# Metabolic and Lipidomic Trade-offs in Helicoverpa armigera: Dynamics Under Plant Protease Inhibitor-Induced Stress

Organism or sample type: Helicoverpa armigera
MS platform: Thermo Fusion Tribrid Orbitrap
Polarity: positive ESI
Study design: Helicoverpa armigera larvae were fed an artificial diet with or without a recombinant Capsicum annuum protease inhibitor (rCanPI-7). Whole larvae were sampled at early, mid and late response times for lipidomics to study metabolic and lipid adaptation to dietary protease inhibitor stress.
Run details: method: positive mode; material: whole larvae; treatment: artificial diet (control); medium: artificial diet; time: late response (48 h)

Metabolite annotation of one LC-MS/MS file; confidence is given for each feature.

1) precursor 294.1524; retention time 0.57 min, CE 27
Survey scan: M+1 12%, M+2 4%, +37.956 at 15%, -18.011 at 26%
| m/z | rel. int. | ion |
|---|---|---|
| 84.080 | 5 | C5H10N+ |
| 86.096 | 8 | C5H12N+ |
| 88.039 | 100 | C3H6NO2+ |
| 98.096 | 10 | C6H12N+ |
| 116.106 | 15 | C6H14NO+ |
| 118.085 | 6 | C5H12NO2+ |
| 132.101 | 6 | C6H14NO2+ |
| 144.101 | 91 | C7H14NO2+ |
| 164.106 | 6 | C10H14NO+ |
| 210.111 | 14 | C11H16NO3+ (loss of CH8O4) |
| 212.126 | 4 | C11H18NO3+ (loss of CH6O4) |
| 230.137 | 28 | C11H20NO4+ (loss of CH2O2 + H2O) |
| 258.132 | 17 | C12H20NO5+ (loss of 2 H2O) |
| 276.142 | 15 | C12H22NO6+ (loss of H2O) |
Annotation?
Likely formula C12H23NO7 ([M+H]+, ion C12H24NO7+). Likely class: Carboxylic acids and derivatives. Confidence 0.99.

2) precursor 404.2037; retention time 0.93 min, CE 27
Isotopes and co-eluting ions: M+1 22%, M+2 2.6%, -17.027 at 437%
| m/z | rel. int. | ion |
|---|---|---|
| 105.069 | 100 | C8H9+ |
| 121.064 | 45 | C8H9O+ |
| 129.054 | 7 | C6H9O3+ |
| 147.064 | 8 | C6H11O4+ |
Which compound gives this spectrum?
Likely formula C22H26O6 ([M+NH4]+, ion C22H30NO6+). Confidence 0.97.
Chance of each structure for C22H26O6 [M+NH4]+: Cc1ccc(C2OC3COC(c4ccc(C)cc4)OC3C(C(O)CO)O2)cc1: 0.47; Cc1ccc(C2OCC(C(O)C(O)C3COC(c4ccc(C)cc4)O3)O2)cc1: 0.09; Cc1ccccc1C1OC2COC(c3ccccc3C)OC2C(C(O)CO)O1: 0.04; Cc1ccc(C2OCC(C3OC(c4ccc(C)cc4)OC3C(O)CO)O2)cc1: 0.03; not listed: 0.37

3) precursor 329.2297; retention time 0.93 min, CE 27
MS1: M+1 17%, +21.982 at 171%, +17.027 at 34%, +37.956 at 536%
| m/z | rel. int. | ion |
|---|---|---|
| 81.069 | 34 | C6H9+ |
| 83.085 | 23 | C6H11+ |
| 93.069 | 32 | C7H9+ |
| 95.085 | 41 | C7H11+ |
| 107.085 | 30 | C8H11+ |
| 109.101 | 34 | C8H13+ |
| 121.100 | 45 | C9H13+ |
| 125.095 | 34 | C8H13O+ |
| 133.100 | 32 | C10H13+ |
| 135.116 | 23 | C10H15+ |
| 139.111 | 33 | C9H15O+ |
| 147.116 | 29 | C11H15+ |
| 275.198 | 65 | C18H27O2+ (loss of 3 H2O) |
| 293.209 | 100 | C18H29O3+ (loss of 2 H2O) |
Identity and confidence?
Composition C18H33O5+; not identified further. Likely class: Fatty Acyls. Confidence 1.00.

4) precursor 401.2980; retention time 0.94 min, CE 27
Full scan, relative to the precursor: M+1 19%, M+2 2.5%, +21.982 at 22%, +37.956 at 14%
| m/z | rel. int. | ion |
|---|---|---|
| 83.060 | 6 | C4H7N2+ |
| 84.044 | 11 | C4H6NO+ |
| 101.070 | 7 | C4H9N2O+ |
| 102.054 | 7 | C4H8NO2+ |
| 129.065 | 54 | C5H9N2O2+ |
| 130.049 | 100 | C5H8NO3+ |
| 147.075 | 44 | C5H11N2O3+ |
| 237.219 | 11 | C16H29O+ |
| 254.246 | 7 | C16H32NO+ |
| 383.287 | 5 | C21H39N2O4+ (loss of H2O) |
What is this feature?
Likely formula C21H40N2O5 ([M+H]+, ion C21H41N2O5+). Likely class: Carboxylic acids and derivatives. Confidence 1.00.
Chance of each structure for C21H40N2O5 [M+H]+: CCCCCCCCC(O)CCCCCCC(=O)NC(CCC(N)=O)C(=O)O (in silico): 0.09; 3-hydroxyhexadecanoyl glutamine, CCCCCCCCCCCCCC(O)CC(=O)NC(CCC(N)=O)C(=O)O (in silico): 0.07; NC(=O)CCC(NC(=O)CCCCCCCCCCCCCCCO)C(=O)O (in silico): 0.05; not listed: 0.79

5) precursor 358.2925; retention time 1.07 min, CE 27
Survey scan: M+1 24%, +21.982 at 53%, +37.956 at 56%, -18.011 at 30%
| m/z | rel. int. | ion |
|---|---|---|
| 81.069 | 7 | C6H9+ |
| 95.085 | 12 | C7H11+ |
| 107.085 | 5 | C8H11+ |
| 109.100 | 6 | C8H13+ |
| 113.096 | 4 | C7H13O+ |
| 121.100 | 6 | C9H13+ |
| 133.100 | 4 | C10H13+ |
| 135.116 | 5 | C10H15+ |
| 148.842 | 5 |  |
| 238.179 | 6 |  |
| 261.219 | 4 | C18H29O+ (loss of C2H11NO3) |
| 322.272 | 100 | C20H36NO2+ (loss of 2 H2O) |
| 323.256 | 10 | C20H35O3+ (loss of H2O + NH3) |
| 340.282 | 12 | C20H38NO3+ (loss of H2O) |
What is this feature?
Level 4: C20H40NO4+.

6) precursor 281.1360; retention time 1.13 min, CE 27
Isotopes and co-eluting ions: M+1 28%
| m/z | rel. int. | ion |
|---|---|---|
| 83.049 | 10 | C5H7O+ |
| 85.028 | 11 | C4H5O2+ |
| 95.085 | 5 | C7H11+ |
| 107.085 | 66 | C8H11+ |
| 111.043 | 8 | C6H7O2+ |
| 119.085 | 9 | C9H11+ |
| 129.054 | 6 | C6H9O3+ |
| 135.079 | 100 | C9H11O+ |
| 147.064 | 4 | C6H11O4+ |
Identity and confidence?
Composition C15H21O5+; not identified further. Confidence 0.99.
Chance of each structure for C15H22O6 [M+H-H2O]+: Cc1ccc(C2OC(CO)C(O)C(C(O)CO)O2)cc1C: 0.09; Cc1ccc(C2OCC(O)C(C(O)C(O)CO)O2)c(C)c1: 0.05; not listed: 0.86

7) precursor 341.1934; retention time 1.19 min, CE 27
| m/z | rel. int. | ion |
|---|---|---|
| 83.048 | 8 | C5H7O+ |
| 95.085 | 5 | C7H11+ |
| 101.059 | 9 | C5H9O2+ |
| 107.048 | 25 | C7H7O+ |
| 119.069 | 6 | C5H11O3+ |
| 149.059 | 27 | C9H9O2+ |
| 163.110 | 19 | C11H15O+ |
| 267.121 | 100 | C14H19O5+ (loss of C4H10O) |
| 323.182 | 10 | C18H27O5+ (loss of H2O) |
What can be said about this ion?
Likely formula C18H28O6 ([M+H]+, ion C18H29O6+). Likely class: Benzene and substituted derivatives. Confidence 0.97.
Chance of each structure for C18H28O6 [M+H]+: CC(C)(C)c1cc(CCC(=O)OCC(CO)(CO)CO)ccc1O (in silico): 0.21; not listed: 0.79

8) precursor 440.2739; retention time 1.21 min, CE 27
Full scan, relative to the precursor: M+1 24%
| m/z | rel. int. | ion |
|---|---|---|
| 184.072 | 100 | C5H15NO4P+ |
Which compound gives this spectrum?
Lipid LPC 12:0 (C20H42NO7P, [M+H]+); chains and positions are not fixed. Confidence 0.94.
